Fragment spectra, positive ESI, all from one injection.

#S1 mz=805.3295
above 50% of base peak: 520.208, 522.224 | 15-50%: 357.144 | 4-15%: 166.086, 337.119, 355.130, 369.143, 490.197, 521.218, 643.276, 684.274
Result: Ion C41H49N4O13+, likely [M+H]+ of C41H48N4O13; structure open. Likely class: Tetrapyrroles and derivatives. Retention 5.3 min.
Annotated peaks: 166.086 C9H12NO2+; 337.119 C19H17N2O4+; 355.130 C19H19N2O5+; 357.144 C19H21N2O5+; 490.197 C27H28N3O6+; 520.208 C28H30N3O7+; 522.224 C28H32N3O7+

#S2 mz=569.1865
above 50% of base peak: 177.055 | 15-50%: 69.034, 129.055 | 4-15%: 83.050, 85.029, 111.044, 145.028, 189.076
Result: Ion formula C26H33O14+; adduct and structure open. Retention 5.6 min.
Annotated peaks: 69.034 C4H5O+; 83.050 C5H7O+; 85.029 C4H5O2+; 111.044 C6H7O2+; 129.055 C6H9O3+; 145.028 C9H5O2+; 177.055 C10H9O3+; 189.076 C8H13O5+

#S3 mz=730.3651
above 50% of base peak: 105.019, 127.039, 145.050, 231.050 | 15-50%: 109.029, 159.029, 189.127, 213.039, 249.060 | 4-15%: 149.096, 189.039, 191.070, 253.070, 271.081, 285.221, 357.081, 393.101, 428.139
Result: Ion C35H56NO15+, likely [M+NH4]+ of C35H52O15; structure open. Likely class: Prenol lipids. Retention 5.6 min.
Annotated peaks: 105.019 C3H5O4+; 109.029 C6H5O2+; 127.039 C6H7O3+; 145.050 C6H9O4+; 149.096 C10H13O+; 159.029 C6H7O5+; 189.039 C7H9O6+; 189.127 C13H17O+; 191.070 C11H11O3+; 213.039 C9H9O6+; 231.050 C9H11O7+; 249.060 C9H13O8+; 271.081 C12H15O7+; 285.221 C20H29O+; 357.081 C15H17O10+; 428.139 C15H26NO13+

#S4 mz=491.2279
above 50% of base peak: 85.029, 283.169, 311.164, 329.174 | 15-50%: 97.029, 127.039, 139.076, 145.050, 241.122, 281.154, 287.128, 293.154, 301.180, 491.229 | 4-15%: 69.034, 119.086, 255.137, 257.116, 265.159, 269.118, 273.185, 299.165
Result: Ion formula C26H35O9+; adduct and structure open. Retention 5.5 min.
Annotated peaks: 69.034 C4H5O+; 85.029 C4H5O2+; 97.029 C5H5O2+; 119.086 C9H11+; 127.039 C6H7O3+; 139.076 C8H11O2+; 145.050 C6H9O4+; 241.122 C16H17O2+; 255.137 C17H19O2+; 265.159 C19H21O+; 269.118 C17H17O3+; 273.185 C18H25O2+; 281.154 C19H21O2+; 283.169 C19H23O2+; 287.128 C17H19O4+; 293.154 C20H21O2+; 299.165 C19H23O3+; 301.180 C19H25O3+; 311.164 C20H23O3+; 329.174 C20H25O4+; 491.229 precursor

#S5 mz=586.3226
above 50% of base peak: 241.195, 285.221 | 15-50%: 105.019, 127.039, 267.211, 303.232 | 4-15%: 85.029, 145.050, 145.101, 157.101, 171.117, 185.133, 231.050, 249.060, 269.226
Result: Ion C29H48NO11+, likely [M+NH4]+ of C29H44O11; structure open. Retention 5.7 min.
Annotated peaks: 85.029 C4H5O2+; 105.019 C3H5O4+; 127.039 C6H7O3+; 145.050 C6H9O4+; 145.101 C11H13+; 157.101 C12H13+; 171.117 C13H15+; 185.133 C14H17+; 231.050 C9H11O7+; 241.195 C18H25+; 249.060 C9H13O8+; 267.211 C20H27+; 269.226 C20H29+; 285.221 C20H29O+; 303.232 C20H31O2+

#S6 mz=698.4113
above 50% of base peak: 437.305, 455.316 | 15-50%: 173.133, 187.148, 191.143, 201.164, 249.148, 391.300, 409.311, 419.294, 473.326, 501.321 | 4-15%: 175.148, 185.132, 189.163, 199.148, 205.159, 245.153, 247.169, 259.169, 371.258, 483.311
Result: Ion C36H60NO12+, likely [M+NH4]+ of C36H56O12; structure open. Likely class: Prenol lipids. Retention 5.5 min.
Annotated peaks: 173.133 C13H17+; 175.148 C13H19+; 185.132 C14H17+; 187.148 C14H19+; 189.163 C14H21+; 191.143 C13H19O+; 199.148 C15H19+; 201.164 C15H21+; 205.159 C14H21O+; 247.169 C16H23O2+; 249.148 C15H21O3+; 259.169 C17H23O2+; 371.258 C24H35O3+; 409.311 C28H41O2+; 455.316 C29H43O4+; 473.326 C29H45O5+; 501.321 C30H45O6+
Ranked candidates for C36H56O12 [M+NH4]+: Suavissimoside R1, CC1CCC2(C(=O)OC3OC(CO)C(O)C(O)C3O)CCC3(C)C(=CCC4C5(C)CC(O)C(O)C(C)(C(=O)O)C5CCC43C)C2C1(C)O: 0.09; CC1(C)CCC2(C(=O)OC3OC(CO)C(O)C(O)C3O)CCC3(C)C(=CCC4C5(C)CC(O)C(O)C(C)(OC=O)C5CCC43C)C2C1O: 0.04; other: 0.87

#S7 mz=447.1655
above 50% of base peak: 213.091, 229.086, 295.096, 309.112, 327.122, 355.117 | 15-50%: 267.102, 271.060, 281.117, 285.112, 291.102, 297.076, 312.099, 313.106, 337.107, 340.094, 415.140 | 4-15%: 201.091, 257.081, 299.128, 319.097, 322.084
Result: Ion C23H27O9+, likely [M+H]+ of C23H26O9; structure open. Retention 5.9 min.
Annotated peaks: 201.091 C13H13O2+; 213.091 C14H13O2+; 229.086 C14H13O3+; 257.081 C15H13O4+; 267.102 C17H15O3+; 271.060 C15H11O5+; 281.117 C18H17O3+; 285.112 C17H17O4+; 295.096 C18H15O4+; 297.076 C17H13O5+; 299.128 C18H19O4+; 309.112 C19H17O4+; 312.099 C18H16O5+•; 313.106 C18H17O5+; 319.097 C20H15O4+; 327.122 C19H19O5+; 337.107 C20H17O5+; 340.094 C19H16O6+•; 355.117 C20H19O6+ loss of C3H8O3; 415.140 C22H23O8+ loss of CH4O

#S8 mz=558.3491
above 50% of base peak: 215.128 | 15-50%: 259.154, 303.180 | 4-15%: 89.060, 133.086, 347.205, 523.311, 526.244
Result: Ion C25H52NO12+, likely [M+NH4]+ of C25H48O12; structure open. Retention 5.7 min.
Annotated peaks: 89.060 C4H9O2+; 133.086 C6H13O3+; 215.128 C11H19O4+; 259.154 C13H23O5+; 303.180 C15H27O6+; 523.311 C25H47O11+ loss of H2O + NH3
Ranked candidates for C25H48O12 [M+NH4]+: O=C(O)CCCCCCCC(=O)OCCOCCOCCOCCOCCOCCOCCOCCO (in silico): 0.13; O=C(CCCCCCCC(=O)OCCOCCOCCOCCO)OCCOCCOCCOCCO (in silico): 0.09; other: 0.78

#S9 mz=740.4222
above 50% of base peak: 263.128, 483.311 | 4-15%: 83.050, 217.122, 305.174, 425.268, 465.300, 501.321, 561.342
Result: Ion C38H62NO13+, likely [M+NH4]+ of C38H58O13; structure open. Retention 5.4 min.
Annotated peaks: 83.050 C5H7O+; 217.122 C14H17O2+; 263.128 C15H19O4+; 305.174 C18H25O4+; 425.268 C27H37O4+; 483.311 C30H43O5+; 501.321 C30H45O6+; 561.342 C32H49O8+

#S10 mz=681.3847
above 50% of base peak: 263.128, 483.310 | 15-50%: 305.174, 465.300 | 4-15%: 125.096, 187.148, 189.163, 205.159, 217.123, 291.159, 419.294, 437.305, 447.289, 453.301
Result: Ion C36H57O12+, likely [M+H]+ of C36H56O12; structure open. Retention 5.4 min.
Annotated peaks: 125.096 C8H13O+; 187.148 C14H19+; 189.163 C14H21+; 205.159 C14H21O+; 217.123 C14H17O2+; 263.128 C15H19O4+; 291.159 C17H23O4+; 305.174 C18H25O4+; 437.305 C29H41O3+; 453.301 C29H41O4+; 483.310 C30H43O5+

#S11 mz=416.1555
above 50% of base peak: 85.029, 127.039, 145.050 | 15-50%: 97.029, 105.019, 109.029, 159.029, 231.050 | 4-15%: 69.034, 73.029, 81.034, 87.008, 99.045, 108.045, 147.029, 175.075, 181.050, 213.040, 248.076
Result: Ion C18H26NO10+, likely [M+NH4]+ of C18H22O10; structure open. Retention 5.3 min.
Annotated peaks: 69.034 C4H5O+; 73.029 C3H5O2+; 81.034 C5H5O+; 85.029 C4H5O2+; 87.008 C3H3O3+; 97.029 C5H5O2+; 99.045 C5H7O2+; 105.019 C3H5O4+; 109.029 C6H5O2+; 127.039 C6H7O3+; 145.050 C6H9O4+; 147.029 C5H7O5+; 159.029 C6H7O5+; 175.075 C11H11O2+; 181.050 C9H9O4+; 213.040 C9H9O6+; 231.050 C9H11O7+; 248.076 C9H14NO7+

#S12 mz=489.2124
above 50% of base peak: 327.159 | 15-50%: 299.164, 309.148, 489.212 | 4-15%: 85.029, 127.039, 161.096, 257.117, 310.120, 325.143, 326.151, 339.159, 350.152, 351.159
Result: Ion formula C26H33O9+; adduct and structure open. Retention 5.3 min.
Annotated peaks: 85.029 C4H5O2+; 127.039 C6H7O3+; 161.096 C11H13O+; 257.117 C16H17O3+; 299.164 C19H23O3+; 309.148 C20H21O3+; 325.143 C20H21O4+; 327.159 C20H23O4+; 339.159 C21H23O4+; 351.159 C22H23O4+; 489.212 precursor

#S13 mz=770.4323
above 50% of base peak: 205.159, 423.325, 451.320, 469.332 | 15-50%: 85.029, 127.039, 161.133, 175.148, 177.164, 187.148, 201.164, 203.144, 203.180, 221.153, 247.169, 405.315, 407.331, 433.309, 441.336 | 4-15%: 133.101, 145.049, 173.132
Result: Ion C39H64NO14+, likely [M+NH4]+ of C39H60O14; structure open. Retention 5.8 min.
Annotated peaks: 85.029 C4H5O2+; 127.039 C6H7O3+; 133.101 C10H13+; 145.049 C6H9O4+; 161.133 C12H17+; 173.132 C13H17+; 175.148 C13H19+; 177.164 C13H21+; 187.148 C14H19+; 201.164 C15H21+; 203.144 C14H19O+; 203.180 C15H23+; 205.159 C14H21O+; 221.153 C14H21O2+; 247.169 C16H23O2+; 405.315 C29H41O+; 407.331 C29H43O+; 423.325 C29H43O2+; 441.336 C29H45O3+; 451.320 C30H43O3+; 469.332 C30H45O4+

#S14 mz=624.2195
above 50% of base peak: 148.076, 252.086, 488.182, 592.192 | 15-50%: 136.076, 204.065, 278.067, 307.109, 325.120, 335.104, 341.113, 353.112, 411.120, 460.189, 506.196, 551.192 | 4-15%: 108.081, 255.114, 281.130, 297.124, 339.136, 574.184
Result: Ion C31H34N3O11+, likely [M+H]+ of C31H33N3O11; structure open. Likely class: Carboxylic acids and derivatives. Retention 5.7 min.
Annotated peaks: 108.081 C7H10N+; 136.076 C8H10NO+; 148.076 C9H10NO+; 204.065 C11H10NO3+; 252.086 C12H14NO5+; 255.114 C15H15N2O2+; 278.067 C13H12NO6+; 297.124 C17H17N2O3+; 325.120 C18H17N2O4+; 335.104 C19H15N2O4+; 339.136 C22H17N3O+•; 341.113 C18H17N2O5+; 353.112 C19H17N2O5+; 411.120 C21H19N2O7+; 488.182 C27H26N3O6+; 551.192 C30H31O10+ loss of CH3N3O; 574.184 C30H28N3O9+ loss of CH6O2; 592.192 C30H30N3O10+ loss of CH4O

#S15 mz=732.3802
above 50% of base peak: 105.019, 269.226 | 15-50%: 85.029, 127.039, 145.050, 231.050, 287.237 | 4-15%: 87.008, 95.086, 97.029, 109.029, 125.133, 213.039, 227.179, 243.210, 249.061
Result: Ion C35H58NO15+, likely [M+NH4]+ of C35H54O15; structure open. Likely class: Prenol lipids. Retention 5.6 min.
Annotated peaks: 85.029 C4H5O2+; 87.008 C3H3O3+; 95.086 C7H11+; 97.029 C5H5O2+; 105.019 C3H5O4+; 109.029 C6H5O2+; 125.133 C9H17+; 127.039 C6H7O3+; 145.050 C6H9O4+; 213.039 C9H9O6+; 227.179 C17H23+; 231.050 C9H11O7+; 243.210 C18H27+; 249.061 C9H13O8+; 269.226 C20H29+; 287.237 C20H31O+

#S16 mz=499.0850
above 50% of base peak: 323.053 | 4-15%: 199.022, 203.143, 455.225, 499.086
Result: Ion formula C22H20NaO12+; adduct and structure open. Retention 5.8 min.
Annotated peaks: 199.022 C6H8NaO6+; 323.053 C16H12NaO6+; 499.086 precursor
Ranked candidates for C22H20O12 [M+Na]+: COc1c(O)c(OC2OC(C(=O)O)C(O)C(O)C2O)c(O)c2c(=O)cc(-c3ccccc3)oc12: 0.20; 6-O-Methylscutellarin, COc1c(OC2OC(C(=O)O)C(O)C(O)C2O)cc2oc(-c3ccc(O)cc3)cc(=O)c2c1O: 0.05; COc1c(OC2OC(C(=O)O)C(O)C(O)C2O)c(O)c(O)c2c(=O)cc(-c3ccccc3)oc12: 0.04; COc1ccccc1-c1cc(=O)c2c(O)c(O)c(OC3OC(C(=O)O)C(O)C(O)C3O)cc2o1: 0.03; other: 0.68

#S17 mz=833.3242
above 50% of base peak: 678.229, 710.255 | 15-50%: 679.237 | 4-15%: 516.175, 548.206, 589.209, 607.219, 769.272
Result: Unassigned. Retention 5.8 min.

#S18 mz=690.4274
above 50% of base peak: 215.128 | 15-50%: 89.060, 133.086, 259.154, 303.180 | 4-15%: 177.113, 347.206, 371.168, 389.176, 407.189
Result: Ion C31H64NO15+, likely [M+NH4]+ of C31H60O15; structure open. Retention 5.8 min.
Annotated peaks: 89.060 C4H9O2+; 133.086 C6H13O3+; 177.113 C8H17O4+; 215.128 C11H19O4+; 259.154 C13H23O5+; 303.180 C15H27O6+; 347.206 C17H31O7+
Ranked candidates for C31H60O15 [M+NH4]+: O=C(O)CCCCCCCC(=O)OCCOCCOCCOCCOCCOCCOCCOCCOCCOCCOCCO (in silico): 0.20; other: 0.80

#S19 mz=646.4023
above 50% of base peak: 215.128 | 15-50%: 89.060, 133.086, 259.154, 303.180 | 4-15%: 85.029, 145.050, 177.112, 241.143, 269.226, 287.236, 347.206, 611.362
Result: Ion C29H60NO14+, likely [M+NH4]+ of C29H56O14; structure open. Retention 5.8 min.
Annotated peaks: 85.029 C4H5O2+; 89.060 C4H9O2+; 133.086 C6H13O3+; 145.050 C6H9O4+; 177.112 C8H17O4+; 215.128 C11H19O4+; 241.143 C13H21O4+; 259.154 C13H23O5+; 269.226 C20H29+; 287.236 C20H31O+; 303.180 C15H27O6+; 347.206 C17H31O7+
Ranked candidates for C29H56O14 [M+NH4]+: O=C(O)CCCCCCCC(=O)OCCOCCOCCOCCOCCOCCOCCOCCOCCOCCO (in silico): 0.16; other: 0.84

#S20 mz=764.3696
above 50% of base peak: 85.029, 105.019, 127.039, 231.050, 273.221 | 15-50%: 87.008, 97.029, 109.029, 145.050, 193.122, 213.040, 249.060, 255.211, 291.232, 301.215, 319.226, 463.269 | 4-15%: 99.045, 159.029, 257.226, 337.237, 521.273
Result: Ion C35H58NO17+, likely [M+NH4]+ of C35H54O17; structure open. Likely class: Prenol lipids. Retention 5.6 min.
Annotated peaks: 85.029 C4H5O2+; 87.008 C3H3O3+; 97.029 C5H5O2+; 99.045 C5H7O2+; 105.019 C3H5O4+; 109.029 C6H5O2+; 127.039 C6H7O3+; 145.050 C6H9O4+; 159.029 C6H7O5+; 193.122 C12H17O2+; 213.040 C9H9O6+; 231.050 C9H11O7+; 249.060 C9H13O8+; 255.211 C19H27+; 257.226 C19H29+; 273.221 C19H29O+; 291.232 C19H31O2+; 319.226 C20H31O3+; 337.237 C20H33O4+; 463.269 C26H39O7+

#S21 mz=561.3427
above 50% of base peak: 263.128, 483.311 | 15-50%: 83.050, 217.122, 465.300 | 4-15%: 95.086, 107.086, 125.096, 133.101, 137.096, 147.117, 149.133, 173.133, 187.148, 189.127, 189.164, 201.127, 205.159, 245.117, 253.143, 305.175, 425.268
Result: Ion C32H49O8+, likely [M+H]+ of C32H48O8; structure open. Retention 5.4 min.
Annotated peaks: 83.050 C5H7O+; 95.086 C7H11+; 107.086 C8H11+; 125.096 C8H13O+; 133.101 C10H13+; 137.096 C9H13O+; 147.117 C11H15+; 149.133 C11H17+; 173.133 C13H17+; 187.148 C14H19+; 189.127 C13H17O+; 189.164 C14H21+; 201.127 C14H17O+; 205.159 C14H21O+; 217.122 C14H17O2+; 245.117 C15H17O3+; 253.143 C14H21O4+; 263.128 C15H19O4+; 305.175 C18H25O4+; 425.268 C27H37O4+; 465.300 C30H41O4+ loss of C2H8O4; 483.311 C30H43O5+ loss of C2H6O3

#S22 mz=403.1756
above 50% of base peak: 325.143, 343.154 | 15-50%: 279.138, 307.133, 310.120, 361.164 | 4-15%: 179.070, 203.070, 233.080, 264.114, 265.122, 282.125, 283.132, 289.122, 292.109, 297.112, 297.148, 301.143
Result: Ion C22H27O7+, likely [M+H]+ of C22H26O7; structure open. Likely class: Prenol lipids. Retention 5.3 min.
Annotated peaks: 179.070 C10H11O3+; 203.070 C12H11O3+; 233.080 C13H13O4+; 265.122 C18H17O2+; 279.138 C19H19O2+; 283.132 C18H19O3+; 289.122 C20H17O2+; 292.109 C19H16O3+•; 297.112 C18H17O4+; 297.148 C19H21O3+; 301.143 C18H21O4+; 307.133 C20H19O3+ loss of C2H8O4; 310.120 C19H18O4+•; 325.143 C20H21O4+ loss of C2H6O3; 343.154 C20H23O5+ loss of C2H4O2; 361.164 C20H25O6+ loss of C2H2O

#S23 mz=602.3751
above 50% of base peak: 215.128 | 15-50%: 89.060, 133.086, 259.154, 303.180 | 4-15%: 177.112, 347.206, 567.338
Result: Ion C27H56NO13+, likely [M+NH4]+ of C27H52O13; structure open. Retention 5.8 min.
Annotated peaks: 89.060 C4H9O2+; 133.086 C6H13O3+; 177.112 C8H17O4+; 215.128 C11H19O4+; 259.154 C13H23O5+; 303.180 C15H27O6+; 567.338 C27H51O12+ loss of H2O + NH3
Ranked candidates for C27H52O13 [M+NH4]+: O=C(O)CCCCCCCC(=O)OCCOCCOCCOCCOCCOCCOCCOCCOCCO (in silico): 0.15; O=C(CCCCCCCC(=O)OCCOCCOCCOCCOCCO)OCCOCCOCCOCCO (in silico): 0.07; other: 0.78

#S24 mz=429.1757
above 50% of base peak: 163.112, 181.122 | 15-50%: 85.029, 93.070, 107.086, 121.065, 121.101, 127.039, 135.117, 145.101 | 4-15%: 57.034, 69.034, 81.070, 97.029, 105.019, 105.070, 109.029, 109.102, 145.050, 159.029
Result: Ion C20H29O10+, likely [M+H]+ of C20H28O10; structure open. Retention 5.5 min.
Annotated peaks: 57.034 C3H5O+; 69.034 C4H5O+; 81.070 C6H9+; 85.029 C4H5O2+; 93.070 C7H9+; 97.029 C5H5O2+; 105.019 C3H5O4+; 105.070 C8H9+; 107.086 C8H11+; 109.029 C6H5O2+; 109.102 C8H13+; 121.065 C8H9O+; 121.101 C9H13+; 127.039 C6H7O3+; 135.117 C10H15+; 145.050 C6H9O4+; 145.101 C11H13+; 159.029 C6H7O5+; 163.112 C11H15O+; 181.122 C11H17O2+

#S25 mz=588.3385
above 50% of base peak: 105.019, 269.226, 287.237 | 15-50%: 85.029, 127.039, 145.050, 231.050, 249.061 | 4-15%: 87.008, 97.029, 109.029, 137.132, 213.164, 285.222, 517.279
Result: Ion C29H50NO11+, likely [M+NH4]+ of C29H46O11; structure open. Likely class: Prenol lipids. Retention 5.4 min.
Annotated peaks: 85.029 C4H5O2+; 87.008 C3H3O3+; 97.029 C5H5O2+; 105.019 C3H5O4+; 109.029 C6H5O2+; 127.039 C6H7O3+; 137.132 C10H17+; 145.050 C6H9O4+; 213.164 C16H21+; 231.050 C9H11O7+; 249.061 C9H13O8+; 269.226 C20H29+; 285.222 C20H29O+; 287.237 C20H31O+; 517.279 C29H41O8+ loss of H9NO3

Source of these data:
Organism or sample type: Plectranthus barbatus
Acquired on: Orbitrap Fusion
Setting: botanical garden, adult live plants
Material: leaf
Title: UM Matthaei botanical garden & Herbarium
Keywords: Plant peptides
Accession: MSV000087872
